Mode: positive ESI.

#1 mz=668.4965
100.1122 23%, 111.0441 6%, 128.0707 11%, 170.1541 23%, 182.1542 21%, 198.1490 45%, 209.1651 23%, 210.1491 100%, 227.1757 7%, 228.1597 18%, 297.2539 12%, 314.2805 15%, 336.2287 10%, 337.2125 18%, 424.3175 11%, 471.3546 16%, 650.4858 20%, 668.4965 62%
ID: Fragment formulas: 210.1491 C12H20NO2+, 209.1651 C12H21N2O+, 198.1490 C11H20NO2+, 182.1542 C11H20NO+, 170.1541 C10H20NO+, 100.1122 C6H14N+. Ion C35H66N5O7+, likely [M+H]+ of C35H65N5O7; structure open. Likely class: Fatty Acyls. Estimated probability 0.96. RT 6.7 min.

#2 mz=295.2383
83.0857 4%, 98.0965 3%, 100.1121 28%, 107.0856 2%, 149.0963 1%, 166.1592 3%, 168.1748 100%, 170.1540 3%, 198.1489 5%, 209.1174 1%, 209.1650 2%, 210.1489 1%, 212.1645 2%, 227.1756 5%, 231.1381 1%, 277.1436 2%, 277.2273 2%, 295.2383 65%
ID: Assigned ions: 168.1748 C11H22N+, 100.1121 C6H14N+. The ion is C17H31N2O2+. Estimated probability 0.97. RT 6.8 min.

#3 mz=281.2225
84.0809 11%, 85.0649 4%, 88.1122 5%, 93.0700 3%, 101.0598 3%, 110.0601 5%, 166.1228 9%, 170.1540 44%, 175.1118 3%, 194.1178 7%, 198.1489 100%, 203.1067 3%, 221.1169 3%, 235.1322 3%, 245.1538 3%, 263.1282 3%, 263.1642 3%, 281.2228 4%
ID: Assigned ions: 198.1489 C11H20NO2+, 170.1540 C10H20NO+, 84.0809 C5H10N+. The ion is C16H29N2O2+. Estimated probability 0.99. RT 6.9 min.

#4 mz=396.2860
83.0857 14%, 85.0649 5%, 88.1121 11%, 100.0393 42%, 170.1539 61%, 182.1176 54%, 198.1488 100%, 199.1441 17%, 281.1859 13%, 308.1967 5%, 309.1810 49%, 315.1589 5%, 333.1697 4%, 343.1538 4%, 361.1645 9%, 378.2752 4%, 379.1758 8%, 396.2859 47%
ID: Peaks explained: 309.1810 C16H25N2O4+, 198.1488 C11H20NO2+, 182.1176 C10H16NO2+, 170.1539 C10H20NO+. Ion C21H38N3O4+, likely [M+H]+ of C21H37N3O4; structure open. Estimated probability 0.72. RT 6.9 min.

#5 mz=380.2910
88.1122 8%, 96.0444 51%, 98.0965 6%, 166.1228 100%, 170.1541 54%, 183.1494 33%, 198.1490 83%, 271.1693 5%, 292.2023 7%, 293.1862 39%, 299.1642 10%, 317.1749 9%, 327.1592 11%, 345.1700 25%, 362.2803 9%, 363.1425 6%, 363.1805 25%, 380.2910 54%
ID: Peaks explained: 198.1490 C11H20NO2+, 170.1541 C10H20NO+, 166.1228 C10H16NO+. The ion is C21H38N3O3+. Estimated probability 0.97. RT 7.0 min.

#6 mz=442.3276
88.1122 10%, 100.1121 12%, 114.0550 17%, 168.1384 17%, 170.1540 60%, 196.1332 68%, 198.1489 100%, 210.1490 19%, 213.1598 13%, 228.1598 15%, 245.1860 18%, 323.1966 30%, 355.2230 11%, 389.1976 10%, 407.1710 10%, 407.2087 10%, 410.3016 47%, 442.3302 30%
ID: Peaks explained: 198.1489 C11H20NO2+, 196.1332 C11H18NO2+, 170.1540 C10H20NO+. Ion C23H44N3O5+, likely [M+H]+ of C23H43N3O5; structure open. Estimated probability 0.97. RT 7.0 min.

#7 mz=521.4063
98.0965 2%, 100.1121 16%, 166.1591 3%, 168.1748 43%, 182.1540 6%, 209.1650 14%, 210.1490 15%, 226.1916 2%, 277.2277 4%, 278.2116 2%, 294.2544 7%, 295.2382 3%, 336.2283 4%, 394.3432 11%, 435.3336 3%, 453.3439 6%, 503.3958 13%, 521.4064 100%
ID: Assigned ions: 210.1490 C12H20NO2+, 209.1650 C12H21N2O+, 168.1748 C11H22N+, 100.1121 C6H14N+. Ion C29H53N4O4+, likely [M+H]+ of C29H52N4O4; structure open. Estimated probability 0.87. RT 7.1 min.

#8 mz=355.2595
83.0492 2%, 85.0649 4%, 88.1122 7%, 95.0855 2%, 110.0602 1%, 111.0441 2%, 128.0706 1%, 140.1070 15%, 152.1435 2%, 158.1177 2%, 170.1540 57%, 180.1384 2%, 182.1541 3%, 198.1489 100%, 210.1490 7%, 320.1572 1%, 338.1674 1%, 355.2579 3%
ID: Assigned ions: 198.1489 C11H20NO2+, 170.1540 C10H20NO+, 140.1070 C8H14NO+, 88.1122 C5H14N+. Ion C19H35N2O4+, likely [M+H]+ of C19H34N2O4; structure open. Estimated probability 0.86. RT 7.2 min.

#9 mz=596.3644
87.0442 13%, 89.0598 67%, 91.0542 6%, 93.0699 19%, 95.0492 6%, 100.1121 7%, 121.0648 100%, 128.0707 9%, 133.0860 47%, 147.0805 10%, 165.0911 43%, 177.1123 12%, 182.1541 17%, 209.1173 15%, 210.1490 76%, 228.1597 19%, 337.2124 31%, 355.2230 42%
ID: Assigned ions: 228.1597 C12H22NO3+, 210.1490 C12H20NO2+, 165.0911 C10H13O2+, 133.0860 C6H13O3+, 121.0648 C8H9O+, 89.0598 C4H9O2+. The ion is C28H54NO12+. Likely class: Phenol ethers. Estimated probability 0.99. RT 7.2 min.

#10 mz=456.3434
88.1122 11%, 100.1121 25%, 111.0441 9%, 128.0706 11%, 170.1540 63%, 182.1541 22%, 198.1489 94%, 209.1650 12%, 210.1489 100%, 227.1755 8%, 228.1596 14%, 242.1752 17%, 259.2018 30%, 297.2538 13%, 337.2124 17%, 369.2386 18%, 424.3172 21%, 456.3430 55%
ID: Fragment formulas: 210.1489 C12H20NO2+, 198.1489 C11H20NO2+. Ion C24H46N3O5+, likely [M+H]+ of C24H45N3O5; structure open. Estimated probability 0.98. RT 7.3 min.

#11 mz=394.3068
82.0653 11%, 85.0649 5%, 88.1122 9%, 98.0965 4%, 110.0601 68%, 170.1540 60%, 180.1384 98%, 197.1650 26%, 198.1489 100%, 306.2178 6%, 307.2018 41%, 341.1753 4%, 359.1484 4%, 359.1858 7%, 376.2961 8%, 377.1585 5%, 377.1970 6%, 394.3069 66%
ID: Fragments: 198.1489 C11H20NO2+, 180.1384 C11H18NO+, 110.0601 C6H8NO+. The ion is C22H40N3O3+. Estimated probability 0.97. RT 7.3 min.

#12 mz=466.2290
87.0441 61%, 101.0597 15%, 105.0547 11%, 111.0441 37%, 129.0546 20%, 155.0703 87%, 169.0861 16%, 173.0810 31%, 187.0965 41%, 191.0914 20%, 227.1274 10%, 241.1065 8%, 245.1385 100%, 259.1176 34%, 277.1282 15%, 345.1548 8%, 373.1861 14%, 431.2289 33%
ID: Fragment formulas: 245.1385 C12H21O5+, 155.0703 C8H11O3+, 87.0441 C4H7O2+. Ion C20H36NO11+, likely [M+NH4]+ of C20H32O11; structure open. Estimated probability 0.99. RT 7.3 min.
Candidates for C20H32O11 [M+NH4]+, with the chance of each: CC(O)CC(=O)OC(C)CC(=O)OC(C)CC(=O)OC(C)CC(=O)OC(C)CC(=O)O, p=0.34; none of these, p=0.66

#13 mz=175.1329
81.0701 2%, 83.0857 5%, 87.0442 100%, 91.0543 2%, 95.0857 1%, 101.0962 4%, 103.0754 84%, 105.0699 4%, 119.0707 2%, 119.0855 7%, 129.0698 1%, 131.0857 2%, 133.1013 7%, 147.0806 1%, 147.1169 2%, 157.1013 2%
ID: The ion is C9H19O3+. Estimated probability 0.99. RT 7.4 min.

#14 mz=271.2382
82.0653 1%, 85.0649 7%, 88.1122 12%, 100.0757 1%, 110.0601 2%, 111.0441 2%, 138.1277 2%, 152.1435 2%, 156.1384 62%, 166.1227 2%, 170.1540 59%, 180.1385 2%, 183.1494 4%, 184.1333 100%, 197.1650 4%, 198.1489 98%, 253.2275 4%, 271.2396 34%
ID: Fragment formulas: 198.1489 C11H20NO2+, 184.1333 C10H18NO2+, 170.1540 C10H20NO+, 156.1384 C9H18NO+. Ion C15H31N2O2+, likely [M+H]+ of C15H30N2O2; structure open. Estimated probability 0.99. RT 7.4 min.
Candidates for C15H30N2O2 [M+H]+, with the chance of each: CCCCCNC(=O)CCCCC(=O)NCCCC (in silico), p=0.15; none of these, p=0.85

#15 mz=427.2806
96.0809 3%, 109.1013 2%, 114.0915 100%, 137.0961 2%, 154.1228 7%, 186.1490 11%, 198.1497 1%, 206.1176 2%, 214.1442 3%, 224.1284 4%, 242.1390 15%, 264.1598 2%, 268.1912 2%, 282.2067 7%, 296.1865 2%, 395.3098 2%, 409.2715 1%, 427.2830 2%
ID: Assigned ions: 242.1390 C12H20NO4+, 186.1490 C10H20NO2+, 154.1228 C9H16NO+, 114.0915 C6H12NO+. Ion C22H39N2O6+, likely [M+H]+ of C22H38N2O6; structure open. Estimated probability 0.92. RT 7.4 min.

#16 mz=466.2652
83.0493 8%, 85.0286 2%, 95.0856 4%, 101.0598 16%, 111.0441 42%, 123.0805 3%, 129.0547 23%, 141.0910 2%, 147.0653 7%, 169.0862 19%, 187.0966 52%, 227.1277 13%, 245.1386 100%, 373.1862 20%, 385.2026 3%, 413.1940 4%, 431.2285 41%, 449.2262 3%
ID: Fragment formulas: 245.1386 C12H21O5+, 187.0966 C9H15O4+. Ion C21H40NO10+, likely [M+NH4]+ of C21H36O10; structure open. Estimated probability 0.95. RT 7.4 min.

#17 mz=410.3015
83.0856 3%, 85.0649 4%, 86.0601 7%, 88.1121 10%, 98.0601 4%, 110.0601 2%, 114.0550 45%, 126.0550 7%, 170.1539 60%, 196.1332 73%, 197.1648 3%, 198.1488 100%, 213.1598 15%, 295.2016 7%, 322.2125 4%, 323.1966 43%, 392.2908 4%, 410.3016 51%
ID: Main product ions: 198.1488 C11H20NO2+, 196.1332 C11H18NO2+, 170.1539 C10H20NO+. Ion C22H40N3O4+, likely [M+H]+ of C22H39N3O4; structure open. Estimated probability 0.85. RT 7.4 min.

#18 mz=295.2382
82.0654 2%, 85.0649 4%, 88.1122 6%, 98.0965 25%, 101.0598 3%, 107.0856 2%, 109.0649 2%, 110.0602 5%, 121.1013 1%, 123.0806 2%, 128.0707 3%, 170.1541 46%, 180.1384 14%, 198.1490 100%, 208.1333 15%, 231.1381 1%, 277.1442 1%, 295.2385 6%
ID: Main product ions: 208.1333 C12H18NO2+, 198.1490 C11H20NO2+, 180.1384 C11H18NO+, 170.1541 C10H20NO+, 98.0965 C6H12N+, 88.1122 C5H14N+. The ion is C17H31N2O2+. Estimated probability 0.91. RT 7.5 min.

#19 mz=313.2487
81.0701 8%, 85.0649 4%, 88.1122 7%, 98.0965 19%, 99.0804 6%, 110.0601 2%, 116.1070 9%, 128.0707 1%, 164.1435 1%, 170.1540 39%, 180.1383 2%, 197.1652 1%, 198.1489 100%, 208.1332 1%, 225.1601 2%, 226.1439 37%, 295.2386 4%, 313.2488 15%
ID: Fragments: 226.1439 C12H20NO3+, 198.1489 C11H20NO2+, 170.1540 C10H20NO+, 116.1070 C6H14NO+, 98.0965 C6H12N+, 81.0701 C6H9+. Ion C17H33N2O3+, likely [M+H]+ of C17H32N2O3; structure open. Estimated probability 0.86. RT 7.5 min.
Candidates for C17H32N2O3 [M+H]+, with the chance of each: CCCCCNC(=O)CCCCC(=O)NCCCCCC=O (in silico), p=0.11; none of these, p=0.89

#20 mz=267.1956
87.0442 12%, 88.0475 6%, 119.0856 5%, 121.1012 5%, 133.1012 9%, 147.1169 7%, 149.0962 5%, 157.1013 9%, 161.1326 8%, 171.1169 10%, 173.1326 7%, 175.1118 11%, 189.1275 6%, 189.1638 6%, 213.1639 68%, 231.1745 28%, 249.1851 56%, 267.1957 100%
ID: Main product ions: 249.1851 C16H25O2+, 231.1745 C16H23O+, 213.1639 C16H21+. Level 3: related to the [M+H-H2O]+ ion of aphidicolin, CC1(CO)C(O)CCC2(C)C1CCC1CC3CC12CCC3(O)CO, with -C4H6 (-54.0470 Da). Ion formula C16H27O3+. Treat the relationship as a lead only. RT 7.5 min.

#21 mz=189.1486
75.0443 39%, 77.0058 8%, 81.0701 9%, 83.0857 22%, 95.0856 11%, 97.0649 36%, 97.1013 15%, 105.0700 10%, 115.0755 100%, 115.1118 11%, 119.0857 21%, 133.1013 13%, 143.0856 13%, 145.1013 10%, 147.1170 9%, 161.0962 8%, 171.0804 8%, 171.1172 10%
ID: Assigned ions: 115.0755 C6H11O2+, 97.0649 C6H9O+, 75.0443 C3H7O2+. Ion C10H21O3+, likely [M+H]+ of C10H20O3; structure open. Estimated probability 0.95. RT 7.5 min.

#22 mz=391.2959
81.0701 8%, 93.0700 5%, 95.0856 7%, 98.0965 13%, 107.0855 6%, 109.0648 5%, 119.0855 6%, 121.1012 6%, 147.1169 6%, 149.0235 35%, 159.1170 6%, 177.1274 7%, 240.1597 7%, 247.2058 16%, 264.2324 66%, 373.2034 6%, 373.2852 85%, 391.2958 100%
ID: Assigned ions: 373.2852 C23H37N2O2+, 264.2324 C17H30NO+, 247.2058 C17H27O+, 149.0235 C8H5O3+. The ion is C23H39N2O3+. Estimated probability 0.91. RT 7.8 min.

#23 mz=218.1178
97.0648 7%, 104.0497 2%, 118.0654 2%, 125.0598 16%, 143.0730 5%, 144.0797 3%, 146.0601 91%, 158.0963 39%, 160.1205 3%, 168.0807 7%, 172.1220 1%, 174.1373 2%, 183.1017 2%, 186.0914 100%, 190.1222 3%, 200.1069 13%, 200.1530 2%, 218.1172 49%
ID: Peaks explained: 186.0914 C12H12NO+, 158.0963 C11H12N+, 146.0601 C9H8NO+, 125.0598 C7H9O2+. Ion C13H16NO2+, likely [M+H]+ of C13H15NO2; structure open. Estimated probability 0.77. RT 7.8 min.

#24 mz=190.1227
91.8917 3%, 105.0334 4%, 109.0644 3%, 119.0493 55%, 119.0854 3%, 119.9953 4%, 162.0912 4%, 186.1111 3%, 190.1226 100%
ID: Fragments: 162.0912 C10H12NO+, 119.0493 C8H7O+, 109.0644 C7H9O+, 105.0334 C7H5O+. The ion is C12H16NO+. Estimated probability 1.00. RT 7.9 min.

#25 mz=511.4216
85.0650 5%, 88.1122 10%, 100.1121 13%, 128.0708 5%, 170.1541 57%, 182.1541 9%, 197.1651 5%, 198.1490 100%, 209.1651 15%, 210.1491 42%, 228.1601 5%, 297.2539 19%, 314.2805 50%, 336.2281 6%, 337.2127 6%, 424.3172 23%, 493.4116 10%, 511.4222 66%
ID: Fragments: 314.2805 C17H36N3O2+, 210.1491 C12H20NO2+, 198.1490 C11H20NO2+, 170.1541 C10H20NO+. Ion C28H55N4O4+, likely [M+H]+ of C28H54N4O4; structure open. Estimated probability 0.97. RT 8.1 min.
Candidates for C28H54N4O4 [M+H]+, with the chance of each: CCCCCNC(=O)CCCCC(=O)NCCCCCCNC(=O)CCCCC(=O)NCCCCC (in silico), p=0.17; none of these, p=0.83

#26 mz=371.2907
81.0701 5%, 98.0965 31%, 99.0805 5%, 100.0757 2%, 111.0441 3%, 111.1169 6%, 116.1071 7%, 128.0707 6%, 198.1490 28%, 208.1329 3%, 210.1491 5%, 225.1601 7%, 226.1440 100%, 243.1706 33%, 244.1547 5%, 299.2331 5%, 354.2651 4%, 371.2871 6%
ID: Fragments: 243.1706 C12H23N2O3+, 226.1440 C12H20NO3+, 225.1601 C12H21N2O2+, 198.1490 C11H20NO2+, 116.1071 C6H14NO+, 98.0965 C6H12N+. The ion is C20H39N2O4+. Estimated probability 0.96. RT 8.1 min.

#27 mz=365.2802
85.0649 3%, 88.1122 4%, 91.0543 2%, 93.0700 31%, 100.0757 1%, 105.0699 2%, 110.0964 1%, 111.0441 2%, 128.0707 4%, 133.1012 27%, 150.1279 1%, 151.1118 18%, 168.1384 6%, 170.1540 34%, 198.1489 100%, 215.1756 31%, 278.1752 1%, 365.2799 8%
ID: Assigned ions: 198.1489 C11H20NO2+, 170.1540 C10H20NO+. Ion C21H37N2O3+, likely [M+H]+ of C21H36N2O3; structure open. Estimated probability 0.85. RT 8.3 min.

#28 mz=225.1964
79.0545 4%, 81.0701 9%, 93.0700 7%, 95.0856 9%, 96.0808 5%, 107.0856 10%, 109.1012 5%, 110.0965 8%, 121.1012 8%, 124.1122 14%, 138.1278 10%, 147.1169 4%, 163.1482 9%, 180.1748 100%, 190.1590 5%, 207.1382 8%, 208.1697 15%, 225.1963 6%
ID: Assigned ions: 208.1697 C13H22NO+, 180.1748 C12H22N+, 124.1122 C8H14N+, 107.0856 C8H11+. The ion is C13H25N2O+. Estimated probability 0.98. RT 8.3 min.

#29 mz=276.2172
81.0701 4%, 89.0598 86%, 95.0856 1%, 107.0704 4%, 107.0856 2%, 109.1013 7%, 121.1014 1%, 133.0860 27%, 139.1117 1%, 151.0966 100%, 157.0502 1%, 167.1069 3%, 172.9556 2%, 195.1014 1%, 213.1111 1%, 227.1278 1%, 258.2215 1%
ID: Fragment formulas: 151.0966 C6H15O4+, 109.1013 C8H13+. Ion formula probably C14H30NO4+. Estimated probability 0.83. RT 8.3 min.

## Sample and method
Source given for the study: environmental samples
Acquired on: Q Exactive
Study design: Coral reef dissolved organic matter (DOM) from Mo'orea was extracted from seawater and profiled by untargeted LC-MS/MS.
Method: Q Exactive LC-MS/MS, PPL extract
Setting: coral reef, Mo'orea
Material: seawater DOM (PPL extract)
Project: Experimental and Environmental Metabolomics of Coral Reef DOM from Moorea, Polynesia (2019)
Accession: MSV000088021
